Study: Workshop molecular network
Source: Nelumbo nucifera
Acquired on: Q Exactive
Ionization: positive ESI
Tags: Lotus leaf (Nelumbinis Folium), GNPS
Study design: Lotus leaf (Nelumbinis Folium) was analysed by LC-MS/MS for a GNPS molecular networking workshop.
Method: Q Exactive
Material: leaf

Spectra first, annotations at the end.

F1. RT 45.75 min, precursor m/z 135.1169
{"ions": [[67.0548, 14, "C5H7+ (C5H8 lost)"], [71.0297, 40], [79.0547, 52, "C6H7+ (C4H8 lost)"], [81.0704, 14, "C6H9+ (C4H6 lost)"], [90.0011, 51], [91.0010, 23], [91.0546, 47, "C7H7+ (C3H8 lost)"], [93.0702, 100, "C7H9+ (C3H6 lost)"], [94.0655, 62], [99.0063, 24], [105.0703, 20, "C8H9+ (C2H6 lost)"], [107.0857, 52, "C8H11+ (C2H4 lost)"], [133.1012, 19], [135.1167, 74, "C10H15+ (precursor)"]]}
F2. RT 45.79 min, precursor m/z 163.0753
{"ions": [[82.0142, 23], [93.0701, 4, "C7H9+ (C3H2O2 lost)"], [100.0246, 49], [105.0337, 100, "C7H5O+ (C3H6O lost)"], [105.0700, 4, "C8H9+ (C2H2O2 lost)"], [106.0370, 8], [107.0857, 7, "C8H11+ (C2O2 lost)"], [118.0350, 9], [121.1012, 6], [121.9577, 10], [123.0399, 5], [161.0958, 5], [161.1320, 5], [163.0750, 33, "C10H11O2+ (precursor)"]]}
F3. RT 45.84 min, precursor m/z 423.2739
{"ions": [[57.0706, 23, "C4H9+"], [67.0549, 29, "C5H7+"], [79.0547, 22, "C6H7+"], [81.0704, 43, "C6H9+"], [89.0601, 100], [93.0703, 33, "C7H9+"], [95.0858, 51, "C7H11+"], [97.0288, 46, "C5H5O2+"], [107.0857, 29, "C8H11+"], [109.1013, 25, "C8H13+"], [121.1013, 43, "C9H13+"], [127.0390, 29, "C6H7O3+"], [133.0858, 57], [135.1169, 26, "C10H15+"]]}
F4. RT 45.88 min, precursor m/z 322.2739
{"ions": [[62.0607, 100, "C2H8NO+"], [67.0548, 15, "C5H7+"], [69.0704, 11, "C5H9+"], [79.0547, 10, "C6H7+"], [81.0704, 19, "C6H9+"], [93.0703, 17, "C7H9+"], [95.0858, 23, "C7H11+"], [105.0704, 8, "C8H9+"], [107.0857, 13, "C8H11+"], [109.1014, 15, "C8H13+"], [119.0855, 7, "C9H11+"], [121.1013, 15, "C9H13+"], [135.1166, 11, "C10H15+"], [305.2472, 10, "C20H33O2+ (NH3 lost)"]]}
F5. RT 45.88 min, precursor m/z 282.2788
{"ions": [[57.0705, 36, "C4H9+"], [67.0549, 19, "C5H7+"], [69.0705, 23, "C5H9+"], [71.0859, 16, "C5H11+"], [81.0703, 28, "C6H9+"], [83.0859, 24, "C6H11+"], [89.0601, 27], [95.0859, 33, "C7H11+"], [99.0807, 38, "C6H11O+"], [109.1012, 19, "C8H13+"], [119.0490, 25], [121.1011, 17, "C9H13+"], [264.2680, 16, "C18H34N+ (H2O lost)"], [282.2784, 100, "C18H36NO+ (precursor)"]]}
F6. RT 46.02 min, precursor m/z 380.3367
{"ions": [[57.0706, 23, "C4H9+"], [71.0861, 21, "C5H11+"], [81.0705, 9, "C6H9+"], [83.0857, 9, "C6H11+"], [85.1016, 17, "C6H13+"], [89.0601, 100], [95.0856, 7, "C7H11+"], [107.0705, 8, "C4H11O3+"], [109.1013, 10, "C8H13+"], [133.0858, 36], [133.1005, 7, "C10H13+"], [195.1230, 16, "C8H19O5+"], [317.1956, 12], [335.2071, 10]]}
F7. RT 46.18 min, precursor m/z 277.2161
{"ions": [[67.0548, 30, "C5H7+"], [79.0547, 59, "C6H7+"], [81.0703, 42, "C6H9+"], [93.0702, 100, "C7H9+"], [95.0859, 33, "C7H11+"], [107.0857, 73, "C8H11+"], [109.1014, 24, "C8H13+"], [121.1012, 87, "C9H13+"], [133.1011, 22, "C10H13+"], [135.1167, 100, "C10H15+"], [149.0231, 66], [149.1322, 37, "C11H17+"], [235.1685, 46], [277.2154, 32, "C18H29O2+ (precursor)"]]}
F8. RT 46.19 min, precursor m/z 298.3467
{"ions": [[57.0706, 5, "C4H9+"], [69.0705, 2, "C5H9+"], [71.0861, 6, "C5H11+"], [88.0219, 3], [91.0545, 5], [95.0860, 3], [99.0808, 3], [109.1015, 3], [186.2213, 35, "C12H28N+"], [187.2248, 4], [211.0275, 4], [232.9280, 4], [256.2628, 3], [298.3463, 100, "C20H44N+ (precursor)"]]}
F9. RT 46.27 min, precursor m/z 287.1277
{"ions": [[119.9937, 9], [121.0648, 100, "C8H9O+"], [122.0682, 9], [195.0914, 21], [285.2974, 2]]}
F10. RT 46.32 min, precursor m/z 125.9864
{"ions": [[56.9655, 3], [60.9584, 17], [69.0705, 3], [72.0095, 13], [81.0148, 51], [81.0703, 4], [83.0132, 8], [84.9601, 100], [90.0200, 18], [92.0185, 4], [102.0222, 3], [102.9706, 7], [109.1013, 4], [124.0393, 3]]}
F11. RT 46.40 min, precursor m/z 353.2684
{"ions": [[67.0548, 59, "C5H7+"], [81.0703, 100, "C6H9+"], [93.0702, 41, "C7H9+"], [95.0858, 88, "C7H11+"], [107.0857, 40, "C8H11+"], [109.1013, 61, "C8H13+"], [121.1012, 52, "C9H13+"], [123.1168, 43, "C9H15+"], [135.1167, 48, "C10H15+"], [149.1323, 40, "C11H17+"], [173.1322, 29, "C13H17+"], [219.1741, 27, "C15H23O+"], [243.2101, 26, "C18H27+"], [261.2209, 84, "C18H29O+ (C3H8O3 lost)"]]}
F12. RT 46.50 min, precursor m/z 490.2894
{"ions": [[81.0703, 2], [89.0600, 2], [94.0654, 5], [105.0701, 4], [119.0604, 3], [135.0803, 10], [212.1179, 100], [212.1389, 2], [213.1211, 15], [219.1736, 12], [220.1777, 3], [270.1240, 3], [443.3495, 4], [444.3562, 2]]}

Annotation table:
F1 (135.1169): Composition C10H15+; not identified further.
F2 (163.0753): Composition C10H11O2+; not identified further. Estimated probability 0.98.
Structure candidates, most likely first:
- Benzoylacetone, CC(=O)CC(=O)c1ccccc1 as [M+H]+ (30%)
- Allyl benzoate, C=CCOC(=O)c1ccccc1 as [M+H]+ (7%)
- 3-hydroxypropyl benzoate, O=C(OCCCO)c1ccccc1 as [M+H-H2O]+ (5%)
- 2-hydroxypropyl benzoate, CC(O)COC(=O)c1ccccc1 as [M+H-H2O]+ (4%)
- other (54%)
F3 (423.2739): Composition C24H39O6+; not identified further.
F4 (322.2739): [M+H]+ of NAE 18:3, C20H35NO2 (rule-based lipid annotation).
F5 (282.2788): Composition C18H36NO+; not identified further.
F6 (380.3367): [M+NH4]+ of C20H42O5: 3,6,9,12-Tetraoxatetracosan-1-ol, CCCCCCCCCCCCOCCOCCOCCOCCO, or an isomer much like it. Class: Organooxygen compounds. Estimated probability 0.93.
Structure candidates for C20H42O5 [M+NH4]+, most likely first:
- 3,6,9,12-Tetraoxatetracosan-1-ol, CCCCCCCCCCCCOCCOCCOCCOCCO (38%)
- 2-[2-[2-[2-(5-methylundecoxy)ethoxy]ethoxy]ethoxy]ethanol, CCCCCCC(C)CCCCOCCOCCOCCOCCO (5%)
- other (57%)
F7 (277.2161): Composition C18H29O2+; not identified further.
F8 (298.3467): Composition C20H44N+; not identified further. Class: Organonitrogen compounds.
F9 (287.1277): C17H19O4+; most likely C17H18O4 as [M+H]+. No structure assigned. Estimated probability 0.97.
F10 (125.9864): Unassigned.
F11 (353.2684): [M+H]+ of MG 18:3, C21H36O4. Estimated probability 0.93.
F12 (490.2894): Unassigned.
